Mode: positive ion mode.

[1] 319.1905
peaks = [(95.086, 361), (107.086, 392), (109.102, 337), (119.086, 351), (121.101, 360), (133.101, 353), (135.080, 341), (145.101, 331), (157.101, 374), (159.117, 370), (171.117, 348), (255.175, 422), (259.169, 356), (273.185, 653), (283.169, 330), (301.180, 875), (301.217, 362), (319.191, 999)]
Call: Main product ions: 301.180 C19H25O3+, 273.185 C18H25O2+, 255.175 C18H23O+, 159.117 C12H15+, 157.101 C12H13+, 107.086 C8H11+. Level 3: related to the [M+H]+ ion of 3,8,12,16-tetramethyl-7,18-dioxatricyclo[13.3.0.06,8]octadeca-2,11,15-trien-17-one, CC1=CCCC2(C)OC2CCC(C)=CC2OC(=O)C(C)=C2CC1, with +O -CH2 (+1.9793 Da). Likely C19H26O4, observed as [M+H]+. Treat the relationship as a lead only. RT = 9.7 min

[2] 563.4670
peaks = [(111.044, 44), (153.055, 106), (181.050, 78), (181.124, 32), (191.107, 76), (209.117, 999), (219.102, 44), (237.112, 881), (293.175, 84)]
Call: Composition C35H63O5+; not identified further. Confidence 0.98. RT = 11.7 min

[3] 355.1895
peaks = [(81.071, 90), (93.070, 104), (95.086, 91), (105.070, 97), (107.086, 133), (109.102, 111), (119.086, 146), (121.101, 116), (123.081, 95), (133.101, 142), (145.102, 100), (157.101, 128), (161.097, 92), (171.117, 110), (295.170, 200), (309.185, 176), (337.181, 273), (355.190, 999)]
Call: Fragments: 337.181 C22H25O3+, 295.170 C20H23O2+. Ion formula probably C22H27O4+. Confidence 0.59. RT = 9.5 min

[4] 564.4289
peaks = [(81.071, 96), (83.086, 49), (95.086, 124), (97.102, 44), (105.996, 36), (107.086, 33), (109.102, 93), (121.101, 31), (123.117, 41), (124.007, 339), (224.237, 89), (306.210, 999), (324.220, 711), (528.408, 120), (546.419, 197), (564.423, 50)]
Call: Likely formula C30H61NO6S ([M+H]+, ion C30H62NO6S+). Class: Fatty Acyls. Confidence 0.99. RT = 10.3 min.
Candidates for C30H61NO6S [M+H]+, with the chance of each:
  CCCCCCCCCCCCCC(O)C(=O)NC(CS(=O)(=O)O)C(O)CCCCCCCCCCCC 0.13
  not listed 0.87

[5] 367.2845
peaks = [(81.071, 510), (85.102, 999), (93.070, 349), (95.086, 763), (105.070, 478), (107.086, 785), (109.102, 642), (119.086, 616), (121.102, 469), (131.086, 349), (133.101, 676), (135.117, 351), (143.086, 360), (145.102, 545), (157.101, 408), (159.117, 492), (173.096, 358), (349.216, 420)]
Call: Likely formula C22H38O4 ([M+H]+, ion C22H39O4+). Confidence 0.98. RT = 10.2 min

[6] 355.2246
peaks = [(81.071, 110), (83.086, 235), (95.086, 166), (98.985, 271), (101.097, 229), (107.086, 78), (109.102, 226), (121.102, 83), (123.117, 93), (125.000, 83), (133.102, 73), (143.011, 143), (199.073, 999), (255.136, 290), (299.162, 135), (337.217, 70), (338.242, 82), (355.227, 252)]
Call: Likely formula C16H35O6P ([M+H]+, ion C16H36O6P+). Class: Organic phosphoric acids and derivatives. Confidence 0.95. RT = 10.3 min.
Candidates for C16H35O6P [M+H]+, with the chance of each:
  CCCCOCCOP(=O)(OCCCC)OCCOCCCC (in silico) 0.22
  not listed 0.78

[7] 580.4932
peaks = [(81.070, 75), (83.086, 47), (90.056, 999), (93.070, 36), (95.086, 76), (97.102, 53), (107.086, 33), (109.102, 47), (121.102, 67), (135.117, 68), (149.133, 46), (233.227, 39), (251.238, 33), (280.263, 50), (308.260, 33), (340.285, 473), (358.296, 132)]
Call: Assigned ions: 358.296 C20H40NO4+, 340.285 C20H38NO3+, 90.056 C3H8NO2+. Composition C35H66NO5+; not identified further. Class: Carboxylic acids and derivatives. Confidence 1.00. RT = 11.2 min

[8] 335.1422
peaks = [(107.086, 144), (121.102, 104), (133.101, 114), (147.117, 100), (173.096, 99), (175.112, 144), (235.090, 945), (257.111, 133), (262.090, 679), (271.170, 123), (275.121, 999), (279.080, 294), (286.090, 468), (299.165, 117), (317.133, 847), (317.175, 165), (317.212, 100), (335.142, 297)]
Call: Main product ions: 317.133 C17H21N2O2S+, 275.121 C15H19N2OS+, 262.090 C14H16NO2S+, 235.090 C12H15N2OS+. Best formula C17H22N2O3S as [M+H]+; not identified further. RT = 9.2 min

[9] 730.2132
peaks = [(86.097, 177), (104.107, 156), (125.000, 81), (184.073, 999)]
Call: Ion C28H34F2N7O14+; neutral C28H33F2N7O14, RDBE 15; structure open. RT = 10.2 min

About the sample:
Source given for the study: environmental samples
Instrument: Q Exactive
Preparation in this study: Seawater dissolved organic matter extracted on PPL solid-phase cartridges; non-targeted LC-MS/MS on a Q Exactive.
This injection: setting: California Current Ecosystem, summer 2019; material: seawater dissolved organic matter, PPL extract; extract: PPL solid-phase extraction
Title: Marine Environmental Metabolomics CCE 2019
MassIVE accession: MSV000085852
